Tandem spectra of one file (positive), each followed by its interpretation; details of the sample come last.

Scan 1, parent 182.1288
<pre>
114.092 / 100 C6H12NO+ (C3H4N2 lost)
123.092 / 65 C7H11N2+ (C2H5NO lost)
140.118 / 4
182.129 / 46 C9H16N3O+ precursor
</pre>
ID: Likely formula C9H15N3O ([M+H]+, ion C9H16N3O+). Retention time: 3.2 min.
Possible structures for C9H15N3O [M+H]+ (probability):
- CC(=O)NCCCCn1cccn1 (in silico) 15%
- N-(4-imidazol-1-ylbutyl)acetamide, CC(=O)NCCCCn1ccnc1 11%
- other 74%

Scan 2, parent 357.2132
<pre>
86.097 / 53 C5H12N+
97.076 / 54 C5H9N2+
112.076 / 3
132.102 / 30 C6H14NO2+
135.092 / 5 C8H11N2+
143.082 / 3
153.102 / 55 C8H13N2O+
163.086 / 4
169.134 / 4 C9H17N2O+
180.113 / 33 C9H14N3O+
197.129 / 6 C10H17N2O2+
198.124 / 100 C9H16N3O2+
208.108 / 9 C10H14N3O2+
215.139 / 10 C10H19N2O3+
226.119 / 31 C10H16N3O3+
233.150 / 15 C10H21N2O4+
243.134 / 3
244.129 / 7 C10H18N3O4+
325.018 / 5
339.205 / 9
357.217 / 13 C16H29N4O5+ precursor
</pre>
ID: Likely formula C16H28N4O5 ([M+H]+, ion C16H29N4O5+). Class: Carboxylic acids and derivatives. Retention time: 3.2 min.

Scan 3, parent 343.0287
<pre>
100.076 / 36 C5H10NO+
225.950 / 53 C8H5BrNO2+
237.950 / 13 C9H5BrNO2+
265.981 / 10 C11H9BrNO2+ (C2H7NO2 lost)
279.997 / 11 C12H11BrNO2+ (CH5NO2 lost)
297.023 / 5 C12H14BrN2O2+ (CH2O2 lost)
307.991 / 94 C13H11BrNO3+ (H2O + NH3 lost)
325.018 / 100 C13H14BrN2O3+ (H2O lost)
326.002 / 5 C13H13BrNO4+ (NH3 lost)
343.028 / 13 C13H16BrN2O4+ precursor
</pre>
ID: Likely formula C13H15BrN2O4 ([M+H]+, ion C13H16BrN2O4+). Class: Benzene and substituted derivatives. Retention time: 3.2 min.

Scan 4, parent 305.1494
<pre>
245.128 / 48 C14H17N2O2+ (C2H4O2 lost)
255.113 / 7 C15H15N2O2+ (CH6O2 lost)
258.100 / 4
273.123 / 100 C15H17N2O3+ (CH4O lost)
305.150 / 31 C16H21N2O4+ precursor
</pre>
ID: Likely formula C16H20N2O4 ([M+H]+, ion C16H21N2O4+). Retention time: 3.2 min.
Possible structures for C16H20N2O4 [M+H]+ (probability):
- Tomaymycin, CC=C1CC2C(OC)Nc3cc(O)c(OC)cc3C(=O)N2C1 39%
- other 61%

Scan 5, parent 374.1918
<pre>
75.045 / 6 C3H7O2+
84.081 / 7 C5H10N+
86.097 / 22 C5H12N+
114.055 / 7 C5H8NO2+
123.092 / 6 C7H11N2+
124.076 / 5 C7H10NO+
126.055 / 9 C6H8NO2+
151.086 / 10 C8H11N2O+
153.066 / 13 C7H9N2O2+
179.081 / 26 C9H11N2O2+
181.061 / 8 C8H9N2O3+
181.097 / 9 C9H13N2O2+
197.092 / 8 C9H13N2O3+
207.077 / 10
209.092 / 6 C10H13N2O3+
225.087 / 22 C10H13N2O4+
248.139 / 5 C13H18N3O2+
282.181 / 8
292.165 / 26 C15H22N3O3+ (CH6O4 lost)
320.160 / 14 C16H22N3O4+ (3 H2O lost)
338.171 / 100 C16H24N3O5+ (2 H2O lost)
356.183 / 90 C16H26N3O6+ (H2O lost)
</pre>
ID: Formula C16H27N3O7 ([M+H]+), rings plus double bonds: 5. No structure assigned. Retention time: 3.3 min.

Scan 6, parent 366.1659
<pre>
112.076 / 85 C6H10NO+
115.087 / 6 C5H11N2O+
120.081 / 6 C8H10N+
129.102 / 8 C6H13N2O+
156.065 / 100 C7H10NO3+
276.171 / 18 C15H22N3O2+ (C2H2O4 lost)
304.166 / 4
320.160 / 4 C16H22N3O4+ (CH2O2 lost)
322.176 / 8 C16H24N3O4+ (CO2 lost)
348.153 / 3
366.164 / 13 C17H24N3O6+ precursor
</pre>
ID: Likely formula C17H23N3O6 ([M+H]+, ion C17H24N3O6+). Retention time: 3.3 min.

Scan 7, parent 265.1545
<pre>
120.081 / 76 C8H10N+
131.049 / 3 C9H7O+
166.086 / 100 C9H12NO2+ (C5H9NO lost)
219.151 / 6
247.138 / 3
247.142 / 3
265.156 / 51 C14H21N2O3+ precursor
</pre>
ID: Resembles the [M+H]+ spectrum of Glycyl-L-phenylalanine (NCC(=O)NC(Cc1ccccc1)C(=O)O, m/z 223.1077); the precursor differs by +C3H6. So [M+H]+ of C14H20N2O3. The formula is firmer than the structure. Retention time: 3.3 min.

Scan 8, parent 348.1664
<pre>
91.055 / 2 C7H7+
95.061 / 4 C5H7N2+
96.045 / 3 C5H6NO+
120.081 / 15 C8H10N+
146.060 / 2 C9H8NO+
189.102 / 2
191.081 / 48 C10H11N2O2+
215.118 / 6 C13H15N2O+
217.097 / 3
243.113 / 24 C14H15N2O2+
288.134 / 16 C15H18N3O3+ (CH4N2O lost)
289.118 / 35
306.145 / 2 C15H20N3O4+ (CH2N2 lost)
312.228 / 4
330.177 / 3
331.142 / 2 C16H19N4O4+ (NH3 lost)
348.167 / 100 C16H22N5O4+ precursor
</pre>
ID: Likely formula C16H21N5O4 ([M+H]+, ion C16H22N5O4+). Retention time: 3.3 min.

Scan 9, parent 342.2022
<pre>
82.066 / 11 C5H8N+
86.097 / 19 C5H12N+
87.045 / 9 C4H7O2+
89.060 / 13 C4H9O2+
90.064 / 6
103.039 / 20 C4H7O3+
104.043 / 7
128.071 / 10 C6H10NO2+
132.102 / 11 C6H14NO2+
133.086 / 8 C6H13O3+
137.071 / 11 C7H9N2O+
139.087 / 11 C7H11N2O+
165.102 / 43 C9H13N2O+
166.086 / 6 C9H12NO2+
167.081 / 53 C8H11N2O2+
183.113 / 100 C9H15N2O2+
193.097 / 25 C10H13N2O2+
211.108 / 47 C10H15N2O3+
295.990 / 5
297.144 / 9
324.191 / 17
342.202 / 9 C16H28N3O5+ precursor
</pre>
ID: Ion formula C16H28N3O5+; adduct and structure open. Retention time: 3.3 min.

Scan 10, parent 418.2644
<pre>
83.050 / 4 C5H7O+
84.081 / 7
86.097 / 14
87.045 / 27 C4H7O2+
89.060 / 100 C4H9O2+
99.045 / 8 C5H7O2+
101.060 / 26 C5H9O2+
103.039 / 14 C4H7O3+
120.081 / 5
131.070 / 6 C6H11O3+
133.086 / 82 C6H13O3+
145.086 / 31 C7H13O3+
151.097 / 5 C6H15O4+
163.097 / 5 C7H15O4+
177.112 / 9 C8H17O4+
189.112 / 5 C9H17O4+
195.123 / 7 C8H19O5+
198.186 / 12 C12H24NO+
228.112 / 12
251.148 / 6
295.174 / 4
401.238 / 32 C17H37O10+ (NH3 lost)
</pre>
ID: Likely formula C17H36O10 ([M+NH4]+, ion C17H40NO10+). Retention time: 3.3 min.
Possible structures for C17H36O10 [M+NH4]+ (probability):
- OCCOCCOCCOCCOCCOCC(O)COCCOCCO (in silico) 8%
- OCCOCCOCCOCCOCC(O)COCCOCCOCCO (in silico) 7%
- other 85%

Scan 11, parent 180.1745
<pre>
79.055 / 1 C6H7+
84.081 / 9 C5H10N+ (C7H12 lost)
96.081 / 4 C6H10N+ (C6H12 lost)
96.996 / 1
97.102 / 12 C7H13+ (C5H9N lost)
107.086 / 1 C8H11+ (C4H11N lost)
110.060 / 1
110.097 / 13 C7H12N+ (C5H10 lost)
120.044 / 2
120.081 / 4
121.065 / 5
124.112 / 4 C8H14N+ (C4H8 lost)
134.060 / 2
135.081 / 1
138.091 / 2
152.071 / 4
152.106 / 3
162.055 / 5
162.091 / 2
162.957 / 2
163.148 / 1 C12H19+ (NH3 lost)
180.175 / 100 C12H22N+ precursor
</pre>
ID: Ion formula C12H22N+; adduct and structure open. Retention time: 3.4 min.

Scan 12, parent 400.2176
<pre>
84.045 / 3
86.097 / 7
87.045 / 23 C4H7O2+
89.060 / 7 C4H9O2+
99.045 / 5 C5H7O2+
103.039 / 100 C4H7O3+
103.076 / 8 C5H11O2+
114.055 / 4
131.070 / 4 C6H11O3+
133.086 / 8 C6H13O3+
143.118 / 4
147.065 / 20 C6H11O4+
163.097 / 4 C7H15O4+
175.098 / 4
191.092 / 10 C8H15O5+
207.123 / 5 C9H19O5+
235.118 / 9 C10H19O6+
279.144 / 29 C12H23O7+
309.155 / 13 C13H25O8+ (C3H9NO2 lost)
342.122 / 20
355.158 / 11
383.135 / 4
</pre>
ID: Best ion formula, uncertain: C16H34NO10+. Retention time: 3.4 min.

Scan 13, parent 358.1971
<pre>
82.066 / 5 C5H8N+
100.076 / 11 C5H10NO+
125.107 / 5 C7H13N2+
126.055 / 7 C6H8NO2+
127.050 / 6 C5H7N2O2+
138.091 / 4
163.087 / 3
181.097 / 27 C9H13N2O2+
195.113 / 8 C10H15N2O2+
209.092 / 13 C10H13N2O3+
227.102 / 4
294.181 / 4
326.021 / 4
340.187 / 100 C16H26N3O5+ (H2O lost)
358.199 / 23 C16H28N3O6+ precursor
</pre>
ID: Ion formula C16H28N3O6+; adduct and structure open. Retention time: 3.4 min.

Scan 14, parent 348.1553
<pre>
86.097 / 4 C5H12N+
91.055 / 5 C7H7+
98.060 / 10 C5H8NO+
115.087 / 4
120.081 / 24 C8H10N+
200.107 / 7 C13H14NO+
217.134 / 31 C13H17N2O+
244.145 / 16 C14H18N3O+
245.128 / 100 C14H17N2O2+
261.124 / 4
262.155 / 9 C14H20N3O2+ (C3H2O3 lost)
288.134 / 24 C15H18N3O3+ (C2H4O2 lost)
304.164 / 6
330.144 / 9
348.151 / 18
</pre>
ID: Likely formula C17H21N3O5 ([M+H]+, ion C17H22N3O5+). Retention time: 3.5 min.

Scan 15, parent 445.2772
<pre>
86.097 / 8 C5H12N+
113.071 / 8 C5H9N2O+
115.087 / 54 C5H11N2O+
116.071 / 14 C5H10NO2+
133.097 / 18 C5H13N2O2+
143.118 / 100 C7H15N2O+
159.076 / 54 C6H11N2O3+
169.134 / 7 C9H17N2O+
171.113 / 94 C8H15N2O2+
171.149 / 7 C9H19N2O+
176.103 / 41 C6H14N3O3+
212.139 / 6 C10H18N3O2+
214.155 / 29 C10H20N3O2+
225.160 / 18 C12H21N2O2+
232.166 / 8 C10H22N3O3+
258.145 / 74 C11H20N3O4+
270.181 / 37 C13H24N3O3+
275.171 / 33 C11H23N4O4+
384.260 / 9 C18H34N5O4+ (CH3NO2 lost)
402.271 / 37 C18H36N5O5+ (HNCO lost)
428.250 / 8
445.279 / 14 C19H37N6O6+ precursor
</pre>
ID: Likely formula C19H36N6O6 ([M+H]+, ion C19H37N6O6+). Retention time: 3.5 min.

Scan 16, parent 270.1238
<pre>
83.050 / 3 C5H7O+
101.060 / 16 C5H9O2+
109.076 / 5 C6H9N2+
121.029 / 5 C7H5O2+
138.102 / 3 C7H12N3+
145.052 / 2
150.076 / 5
170.071 / 60 C10H8N3+
184.108 / 5
202.119 / 8
238.098 / 2
252.090 / 2
270.123 / 100 C15H16N3O2+ precursor
</pre>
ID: Best ion formula, uncertain: C15H16N3O2+. Retention time: 3.5 min.

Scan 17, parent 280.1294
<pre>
84.081 / 4
90.056 / 7 C3H8NO2+
97.076 / 8 C5H9N2+
105.034 / 4
120.081 / 20 C8H10N+
122.060 / 9 C7H8NO+
123.092 / 5 C7H11N2+
128.071 / 8 C6H10NO2+
135.092 / 15 C8H11N2+
156.066 / 13 C7H10NO3+
157.043 / 12
163.087 / 100 C9H11N2O+
165.103 / 3
166.086 / 8 C9H12NO2+
191.081 / 10 C10H11N2O2+ (C3H7NO2 lost)
230.100 / 7
234.125 / 7
242.150 / 6
248.112 / 4
280.127 / 34 C13H18N3O4+ precursor
</pre>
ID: Best ion formula, uncertain: C13H18N3O4+. Retention time: 3.5 min.

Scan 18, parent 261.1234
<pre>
84.081 / 3
86.097 / 5 C5H12N+
87.045 / 5 C4H7O2+
91.055 / 8 C7H7+
103.055 / 3
114.056 / 5 C5H8NO2+
120.081 / 31 C8H10N+
130.065 / 10 C9H8N+
160.112 / 32 C11H14N+
170.096 / 16 C12H12N+ (C2H5NO3 lost)
175.123 / 16 C11H15N2+ (C3H2O3 lost)
187.123 / 100 C12H15N2+ (C2H2O3 lost)
197.107 / 4
202.006 / 4
215.081 / 7
215.104 / 61
215.119 / 76 C13H15N2O+ (CH2O2 lost)
221.044 / 14
242.977 / 3
243.065 / 21
243.112 / 4
261.126 / 36 C14H17N2O3+ precursor
</pre>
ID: Likely formula C14H16N2O3 ([M+H]+, ion C14H17N2O3+). Retention time: 3.6 min.
Possible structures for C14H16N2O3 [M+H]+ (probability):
- cyclo(-L-Phe-D-6-Hyp), O=C1C(Cc2ccccc2)N=C(O)C2(O)CCCN12 27%
- 3S-hydroxylcyclo(S-Pro-S-Phe), O=C1NC(Cc2ccccc2)C(=O)N2C(O)CCC12 9%
- O=C(NC(Cc1ccccc1)C(=O)O)C1=NCCC1 (in silico) 5%
- other 59%

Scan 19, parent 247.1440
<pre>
175.050 / 23 C9H7N2O2+ (C5H12 lost)
186.115 / 5
201.139 / 29 C13H17N2+ (CH2O2 lost)
229.134 / 93 C14H17N2O+ (H2O lost)
247.144 / 100 C14H19N2O2+ precursor
</pre>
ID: Ion formula C14H19N2O2+; adduct and structure open. Retention time: 3.6 min.

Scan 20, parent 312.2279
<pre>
84.081 / 4 C5H10N+
85.065 / 9 C5H9O+
86.097 / 3 C5H12N+
98.072 / 1 C4H8N3+
99.044 / 2 C5H7O2+
100.076 / 2 C5H10NO+
102.092 / 9 C5H12NO+
111.044 / 2 C6H7O2+
126.103 / 2 C6H12N3+
137.096 / 2 C9H13O+
144.113 / 10 C6H14N3O+
151.096 / 2
169.097 / 2 C8H13N2O2+
210.159 / 1
223.164 / 1
228.149 / 1 C14H18N3+ (C2H12O3 lost)
228.171 / 20 C11H22N3O2+ (C5H8O lost)
244.165 / 2
277.142 / 1
295.117 / 1
295.152 / 2
312.227 / 100 C16H30N3O3+ precursor
</pre>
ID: Likely formula C16H29N3O3 ([M+H]+, ion C16H30N3O3+). Retention time: 3.6 min.

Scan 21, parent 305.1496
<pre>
87.045 / 4
98.060 / 23 C5H8NO+
116.071 / 100 C5H10NO2+
201.103 / 3
213.103 / 4 C13H13N2O+ (C3H8O3 lost)
214.110 / 7
273.123 / 42 C15H17N2O3+ (CH4O lost)
274.131 / 28 C15H18N2O3+•
287.138 / 3
305.150 / 44 C16H21N2O4+ precursor
</pre>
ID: Likely formula C16H20N2O4 ([M+H]+, ion C16H21N2O4+). Retention time: 3.6 min.

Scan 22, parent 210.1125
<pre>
91.055 / 9 C7H7+ benzyl/tropylium
95.050 / 4 C6H7O+
119.049 / 10 C8H7O+ (C3H9NO2 lost)
135.080 / 6 C9H11O+ (C2H5NO2 lost)
151.075 / 100 C9H11O2+ (piece *CCc1ccc(O)c(OC)c1)
151.111 / 15 C10H15O+ (CHNO2 lost)
168.102 / 5 C9H14NO2+ (C2H2O lost)
193.122 / 22
210.113 / 4 C11H16NO3+ precursor
</pre>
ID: [M+H]+ of C11H15NO3; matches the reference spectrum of c1cc(O)c(OC)cc1CCNC(C)=O. No standard was run, so an isomer is possible. Retention time: 3.6 min.

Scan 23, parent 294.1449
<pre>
84.081 / 2 C5H10N+
86.061 / 6 C4H8NO+
86.097 / 2
87.045 / 14 C4H7O2+
91.055 / 3 C7H7+
103.055 / 3 C8H7+
104.071 / 9 C4H10NO2+
120.081 / 52 C8H10N+
131.049 / 3 C9H7O+
145.076 / 4 C9H9N2+
163.087 / 2 C9H11N2O+
166.086 / 22 C9H12NO2+
166.123 / 2 C10H16NO+
192.150 / 2 C11H18N3+
194.118 / 2 C11H16NO2+
213.103 / 2
234.125 / 4 C12H16N3O2+ (C2H4O2 lost)
248.140 / 5 C13H18N3O2+ (CH2O2 lost)
258.112 / 2
262.127 / 3
276.133 / 4
294.144 / 100 C14H20N3O4+ precursor
</pre>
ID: Likely formula C14H19N3O4 ([M+H]+, ion C14H20N3O4+). Retention time: 3.6 min.

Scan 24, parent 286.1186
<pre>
84.045 / 3
97.076 / 16 C5H9N2+
155.060 / 9 C10H7N2+
195.113 / 6
201.002 / 4
222.102 / 3
240.113 / 65 C14H14N3O+ (CH2O2 lost)
255.137 / 4
268.108 / 96 C15H14N3O2+ (H2O lost)
286.118 / 100 C15H16N3O3+ precursor
</pre>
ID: Likely formula C15H15N3O3 ([M+H]+, ion C15H16N3O3+). Retention time: 3.7 min.

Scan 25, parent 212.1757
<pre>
84.056 / 3 C3H6N3+
84.081 / 3 C5H10N+
96.081 / 1 C6H10N+
98.097 / 2 C6H12N+
100.076 / 2 C5H10NO+
113.107 / 1 C6H13N2+ (C5H9NO lost)
124.076 / 1 C7H10NO+ (C4H12N2 lost)
126.103 / 10 C6H12N3+ (C5H10O lost)
138.102 / 14 C7H12N3+ (C4H10O lost)
144.113 / 6 C6H14N3O+ (C5H8 lost)
149.097 / 1
150.091 / 2
151.075 / 2
152.070 / 3
152.118 / 5 C8H14N3+ (C3H8O lost)
152.143 / 2 C10H18N+ (CH4N2O lost)
167.082 / 2
184.181 / 1 C10H22N3+ (CO lost)
194.081 / 1
194.117 / 6
194.165 / 26 C11H20N3+ (H2O lost)
212.176 / 100 C11H22N3O+ precursor
</pre>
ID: Best ion formula, uncertain: C11H22N3O+. Retention time: 3.7 min.

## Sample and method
Source given for the study: environmental samples
Instrument: Q Exactive
Study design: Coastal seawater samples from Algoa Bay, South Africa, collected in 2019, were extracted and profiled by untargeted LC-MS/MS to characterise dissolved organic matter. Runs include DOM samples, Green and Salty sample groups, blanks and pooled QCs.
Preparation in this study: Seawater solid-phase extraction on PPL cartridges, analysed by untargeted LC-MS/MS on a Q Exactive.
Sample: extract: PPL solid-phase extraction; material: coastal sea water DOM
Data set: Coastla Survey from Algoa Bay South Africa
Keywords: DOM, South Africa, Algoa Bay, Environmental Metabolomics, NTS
